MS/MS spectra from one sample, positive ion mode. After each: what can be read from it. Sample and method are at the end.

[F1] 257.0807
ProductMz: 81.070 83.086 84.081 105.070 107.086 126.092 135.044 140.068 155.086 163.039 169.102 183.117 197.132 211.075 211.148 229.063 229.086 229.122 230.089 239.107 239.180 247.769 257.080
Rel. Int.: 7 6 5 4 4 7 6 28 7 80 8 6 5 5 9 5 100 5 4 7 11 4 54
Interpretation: The ion is C15H13O4+. Eluted at 193 s.
Peak assignments: m/z 105.070 C8H9+ (loss of C7H4O4) | m/z 135.044 C8H7O2+ (loss of C7H6O2) | m/z 155.086 C12H11+ (loss of C3H2O4) | m/z 163.039 C9H7O3+ (loss of C6H6O) | m/z 169.102 C13H13+ (loss of C2O4) | m/z 211.075 C14H11O2+ (loss of CH2O2) | m/z 229.086 C14H13O3+ (loss of CO) | m/z 257.080 C15H13O4+ (precursor)

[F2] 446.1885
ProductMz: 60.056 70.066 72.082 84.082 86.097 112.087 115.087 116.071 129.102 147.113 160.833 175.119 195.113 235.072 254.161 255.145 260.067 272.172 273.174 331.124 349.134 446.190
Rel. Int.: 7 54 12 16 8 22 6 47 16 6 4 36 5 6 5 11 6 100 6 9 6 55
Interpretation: Ion C17H28N5O9+, likely [M+H]+ of C17H27N5O9; structure open. Class: Carboxylic acids and derivatives. Eluted at 28 s.
Peak assignments: m/z 70.066 C4H8N+ | m/z 72.082 C4H10N+ | m/z 84.082 C5H10N+ | m/z 86.097 C5H12N+ | m/z 112.087 C5H10N3+ | m/z 115.087 C5H11N2O+ | m/z 116.071 C5H10NO2+ | m/z 129.102 C6H13N2O+ | m/z 147.113 C6H15N2O2+ | m/z 175.119 C6H15N4O2+ | m/z 195.113 C10H15N2O2+ | m/z 235.072 C11H11N2O4+ | m/z 272.172 C11H22N5O3+ (loss of C6H6O6) | m/z 331.124 C12H19N4O7+ (loss of C5H9NO2) | m/z 446.190 C17H28N5O9+ (precursor)

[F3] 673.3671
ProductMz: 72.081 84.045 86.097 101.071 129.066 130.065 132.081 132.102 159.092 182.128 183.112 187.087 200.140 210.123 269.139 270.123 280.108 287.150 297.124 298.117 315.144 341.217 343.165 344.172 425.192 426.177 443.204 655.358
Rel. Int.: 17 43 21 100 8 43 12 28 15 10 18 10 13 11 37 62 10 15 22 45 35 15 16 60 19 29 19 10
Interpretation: Ion C32H49N8O8+, likely [M+H]+ of C32H48N8O8; structure open. Class: Polypeptides. Eluted at 201 s.
Peak assignments: m/z 72.081 C4H10N+ | m/z 84.045 C4H6NO+ | m/z 86.097 C5H12N+ | m/z 101.071 C4H9N2O+ | m/z 129.066 C5H9N2O2+ | m/z 130.065 C9H8N+ | m/z 132.081 C9H10N+ | m/z 132.102 C6H14NO2+ | m/z 159.092 C10H11N2+ | m/z 183.112 C9H15N2O2+ | m/z 187.087 C11H11N2O+ | m/z 200.140 C9H18N3O2+ | m/z 210.123 C10H16N3O2+ | m/z 269.139 C14H21O5+ | m/z 270.123 C15H16N3O2+ | m/z 280.108 C16H14N3O2+ | m/z 297.124 C17H17N2O3+ | m/z 341.217 C15H33O8+ | m/z 343.165 C19H23N2O4+ | m/z 426.177 C21H24N5O5+ | m/z 443.204 C21H27N6O5+ | m/z 655.358 C32H47N8O7+ (loss of H2O)

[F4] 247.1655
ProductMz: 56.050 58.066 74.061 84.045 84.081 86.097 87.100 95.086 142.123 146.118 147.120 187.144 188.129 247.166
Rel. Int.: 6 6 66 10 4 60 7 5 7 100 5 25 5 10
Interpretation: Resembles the [M+H]+ spectrum of Thr-Ile (CCC(C)C(NC(=O)C(N)C(C)O)C(=O)O, m/z 233.1496); the precursor differs by +CH2. Formula C11H22N2O4, [M+H]+. Most simply one more CH2 (methylated form or homolog), position undetermined. The scaffold is a hypothesis. Eluted at 129 s.
Peak assignments: m/z 56.050 C3H6N+ (loss of C8H17NO4) | m/z 58.066 C3H8N+ (loss of C8H15NO4) | m/z 74.061 C3H8NO+ (loss of C8H15NO3) | m/z 84.045 C4H6NO+ (loss of C7H17NO3) | m/z 84.081 C5H10N+ (loss of C6H13NO4) | m/z 86.097 C5H12N+ (loss of C6H11NO4) | m/z 142.123 C8H16NO+ (loss of C3H7NO3) | m/z 146.118 C7H16NO2+ (loss of C4H7NO2) | m/z 187.144 C9H19N2O2+ (loss of C2H4O2) | m/z 247.166 C11H23N2O4+ (precursor)

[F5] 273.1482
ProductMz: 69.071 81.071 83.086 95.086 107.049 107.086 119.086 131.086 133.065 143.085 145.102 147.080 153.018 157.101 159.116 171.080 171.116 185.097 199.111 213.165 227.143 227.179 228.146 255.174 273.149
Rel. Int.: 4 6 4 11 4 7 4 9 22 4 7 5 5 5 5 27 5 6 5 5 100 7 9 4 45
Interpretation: The ion is C17H21O3+. Eluted at 189 s.
Peak assignments: m/z 69.071 C5H9+ | m/z 81.071 C6H9+ (loss of C11H12O3) | m/z 83.086 C6H11+ (loss of C11H10O3) | m/z 95.086 C7H11+ (loss of C10H10O3) | m/z 107.049 C7H7O+ (loss of C10H14O2) | m/z 107.086 C8H11+ (loss of C9H10O3) | m/z 119.086 C9H11+ (loss of C8H10O3) | m/z 131.086 C10H11+ (loss of C7H10O3) | m/z 133.065 C9H9O+ (loss of C8H12O2) | m/z 143.085 C11H11+ (loss of C6H10O3) | m/z 145.102 C11H13+ (loss of C6H8O3) | m/z 147.080 C10H11O+ (loss of C7H10O2) | m/z 157.101 C12H13+ (loss of C5H8O3) | m/z 159.116 C12H15+ (loss of C5H6O3) | m/z 171.080 C12H11O+ (loss of C5H10O2) | m/z 171.116 C13H15+ (loss of C4H6O3) | m/z 185.097 C13H13O+ (loss of C4H8O2) | m/z 199.111 C14H15O+ (loss of C3H6O2) | m/z 227.143 C16H19O+ (loss of CH2O2) | m/z 273.149 C17H21O3+ (precursor)

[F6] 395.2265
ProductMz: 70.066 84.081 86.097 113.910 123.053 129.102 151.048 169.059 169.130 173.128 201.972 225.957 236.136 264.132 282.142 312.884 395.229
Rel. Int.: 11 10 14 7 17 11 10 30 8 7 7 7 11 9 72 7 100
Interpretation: Ion C17H32N4NaO5+, likely [M+Na]+ of C17H32N4O5; structure open. Eluted at 152 s.
Peak assignments: m/z 70.066 C4H8N+ | m/z 84.081 C5H10N+ | m/z 86.097 C5H12N+ | m/z 123.053 C4H8N2NaO+ | m/z 129.102 C6H13N2O+ | m/z 151.048 C5H8N2NaO2+ | m/z 169.059 C5H10N2NaO3+ | m/z 173.128 C8H17N2O2+ | m/z 236.136 C10H19N3NaO2+ (loss of C7H13NO3) | m/z 264.132 C11H19N3NaO3+ (loss of C6H13NO2) | m/z 282.142 C11H21N3NaO4+ (loss of C6H11NO) | m/z 395.229 C17H32N4NaO5+ (precursor)

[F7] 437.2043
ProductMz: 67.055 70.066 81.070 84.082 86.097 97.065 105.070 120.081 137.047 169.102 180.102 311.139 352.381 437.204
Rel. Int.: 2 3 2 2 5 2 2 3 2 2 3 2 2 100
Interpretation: Ion C23H30N2NaO5+, likely [M+Na]+ of C23H30N2O5; structure open. This ion alone may not settle the call. Eluted at 199 s.
Peak assignments: m/z 67.055 C5H7+ | m/z 70.066 C4H8N+ | m/z 81.070 C6H9+ | m/z 84.082 C5H10N+ | m/z 86.097 C5H12N+ | m/z 97.065 C6H9O+ | m/z 105.070 C8H9+ | m/z 120.081 C8H10N+ | m/z 137.047 C7H7NO2+• | m/z 180.102 C10H14NO2+ | m/z 311.139 C18H19N2O3+ (loss of C5H11NaO2) | m/z 437.204 C23H30N2NaO5+ (precursor)

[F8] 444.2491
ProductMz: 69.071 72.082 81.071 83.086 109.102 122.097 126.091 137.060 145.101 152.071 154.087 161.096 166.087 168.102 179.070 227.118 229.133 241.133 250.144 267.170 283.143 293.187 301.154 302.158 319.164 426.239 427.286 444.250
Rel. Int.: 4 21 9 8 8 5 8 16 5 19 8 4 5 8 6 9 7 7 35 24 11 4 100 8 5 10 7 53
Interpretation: Best ion formula, uncertain: C24H34N3O5+. Eluted at 204 s.
Peak assignments: m/z 69.071 C5H9+ | m/z 72.082 C4H10N+ | m/z 81.071 C6H9+ | m/z 83.086 C6H11+ | m/z 109.102 C8H13+ | m/z 122.097 C8H12N+ | m/z 126.091 C7H12NO+ | m/z 137.060 C8H9O2+ | m/z 145.101 C11H13+ | m/z 152.071 C8H10NO2+ | m/z 154.087 C8H12NO2+ | m/z 161.096 C11H13O+ | m/z 166.087 C9H12NO2+ | m/z 168.102 C9H14NO2+ | m/z 179.070 C10H11O3+ | m/z 227.118 C14H15N2O+ | m/z 241.133 C15H17N2O+ | m/z 250.144 C14H20NO3+ (loss of C10H14N2O2) | m/z 267.170 C14H23N2O3+ (loss of C10H11NO2) | m/z 283.143 C14H21NO5+• | m/z 293.187 C16H25N2O3+ (loss of C8H9NO2) | m/z 301.154 C17H21N2O3+ (loss of C7H13NO2) | m/z 426.239 C24H32N3O4+ (loss of H2O) | m/z 444.250 C24H34N3O5+ (precursor)

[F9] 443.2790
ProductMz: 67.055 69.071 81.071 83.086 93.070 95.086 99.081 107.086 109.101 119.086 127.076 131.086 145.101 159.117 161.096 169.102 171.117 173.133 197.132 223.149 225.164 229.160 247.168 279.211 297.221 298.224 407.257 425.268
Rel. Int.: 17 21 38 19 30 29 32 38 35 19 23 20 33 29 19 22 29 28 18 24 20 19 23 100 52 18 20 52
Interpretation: The ion is best explained as C27H39O5+. Eluted at 215 s.
Peak assignments: m/z 67.055 C5H7+ | m/z 69.071 C5H9+ | m/z 81.071 C6H9+ | m/z 83.086 C6H11+ | m/z 93.070 C7H9+ | m/z 95.086 C7H11+ | m/z 99.081 C6H11O+ | m/z 107.086 C8H11+ | m/z 109.101 C8H13+ | m/z 119.086 C9H11+ | m/z 127.076 C7H11O2+ | m/z 131.086 C10H11+ | m/z 145.101 C11H13+ | m/z 159.117 C12H15+ | m/z 161.096 C11H13O+ | m/z 169.102 C13H13+ | m/z 171.117 C13H15+ | m/z 173.133 C13H17+ | m/z 197.132 C15H17+ | m/z 223.149 C17H19+ | m/z 225.164 C17H21+ | m/z 229.160 C16H21O+ | m/z 279.211 C21H27+ (loss of C6H12O5) | m/z 297.221 C21H29O+ (loss of C6H10O4) | m/z 425.268 C27H37O4+ (loss of H2O)

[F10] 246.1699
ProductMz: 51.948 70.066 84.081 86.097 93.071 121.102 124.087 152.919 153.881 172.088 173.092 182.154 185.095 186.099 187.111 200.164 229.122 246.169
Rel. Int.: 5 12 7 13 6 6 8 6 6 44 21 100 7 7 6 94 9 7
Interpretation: The ion is C12H24NO4+. Class: Carboxylic acids and derivatives. Eluted at 169 s.
Peak assignments: m/z 70.066 C4H8N+ (loss of C8H16O4) | m/z 84.081 C5H10N+ (loss of C7H14O4) | m/z 86.097 C5H12N+ (loss of C7H12O4) | m/z 93.071 C7H9+ (loss of C5H15NO4) | m/z 121.102 C9H13+ (loss of C3H11NO4) | m/z 182.154 C11H20NO+ (loss of CH2O2 + H2O) | m/z 200.164 C11H22NO2+ (loss of CH2O2) | m/z 246.169 C12H24NO4+ (precursor)

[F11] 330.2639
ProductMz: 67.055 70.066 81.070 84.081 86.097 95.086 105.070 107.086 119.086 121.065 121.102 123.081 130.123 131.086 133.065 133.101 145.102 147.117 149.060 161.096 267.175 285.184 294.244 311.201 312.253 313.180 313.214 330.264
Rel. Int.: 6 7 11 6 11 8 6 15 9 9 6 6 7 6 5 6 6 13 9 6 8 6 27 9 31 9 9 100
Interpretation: Ion C18H36NO4+, likely [M+H]+ of C18H35NO4; structure open. Eluted at 183 s.
Peak assignments: m/z 67.055 C5H7+ | m/z 70.066 C4H8N+ | m/z 81.070 C6H9+ | m/z 84.081 C5H10N+ | m/z 86.097 C5H12N+ | m/z 95.086 C7H11+ | m/z 105.070 C8H9+ | m/z 107.086 C8H11+ | m/z 119.086 C9H11+ | m/z 121.065 C8H9O+ | m/z 121.102 C9H13+ | m/z 123.081 C8H11O+ | m/z 130.123 C7H16NO+ | m/z 131.086 C10H11+ (loss of C8H25NO4) | m/z 133.065 C9H9O+ (loss of C9H27NO3) | m/z 133.101 C10H13+ (loss of C8H23NO4) | m/z 145.102 C11H13+ (loss of C7H23NO4) | m/z 147.117 C11H15+ (loss of C7H21NO4) | m/z 149.060 C9H9O2+ (loss of C9H27NO2) | m/z 161.096 C11H13O+ (loss of C7H23NO3) | m/z 294.244 C18H32NO2+ (loss of 2 H2O) | m/z 312.253 C18H34NO3+ (loss of H2O) | m/z 330.264 C18H36NO4+ (precursor)

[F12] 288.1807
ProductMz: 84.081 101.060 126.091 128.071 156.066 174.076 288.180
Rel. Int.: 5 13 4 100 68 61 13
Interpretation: Ion C14H26NO5+, likely [M+H]+ of C14H25NO5; structure open. Class: Carboxylic acids and derivatives. Eluted at 163 s.
Peak assignments: m/z 84.081 C5H10N+ | m/z 101.060 C5H9O2+ (loss of C9H17NO3) | m/z 126.091 C7H12NO+ (loss of C7H14O4) | m/z 128.071 C6H10NO2+ (loss of C8H16O3) | m/z 156.066 C7H10NO3+ (loss of C7H16O2) | m/z 174.076 C7H12NO4+ (loss of C7H14O) | m/z 288.180 C14H26NO5+ (precursor)

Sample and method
Source: Rattus norvegicus
MS platform: Q Exactive
Study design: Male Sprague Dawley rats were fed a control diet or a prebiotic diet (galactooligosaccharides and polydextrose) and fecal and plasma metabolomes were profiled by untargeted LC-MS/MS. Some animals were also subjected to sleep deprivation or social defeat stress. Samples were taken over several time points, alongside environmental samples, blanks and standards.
Run details: time: time point 2; method: C18 reverse phase, positive mode, Q Exactive; material: feces; latitude and longitude as deposited: 42.06 N, 87.67 W; strain: Sprague Dawley; treatment: prebiotic diet (GOS and polydextrose); extract: methanol-water methanol-water (1:1)
Study: ONR Primary - Stool and Plasma
Accession: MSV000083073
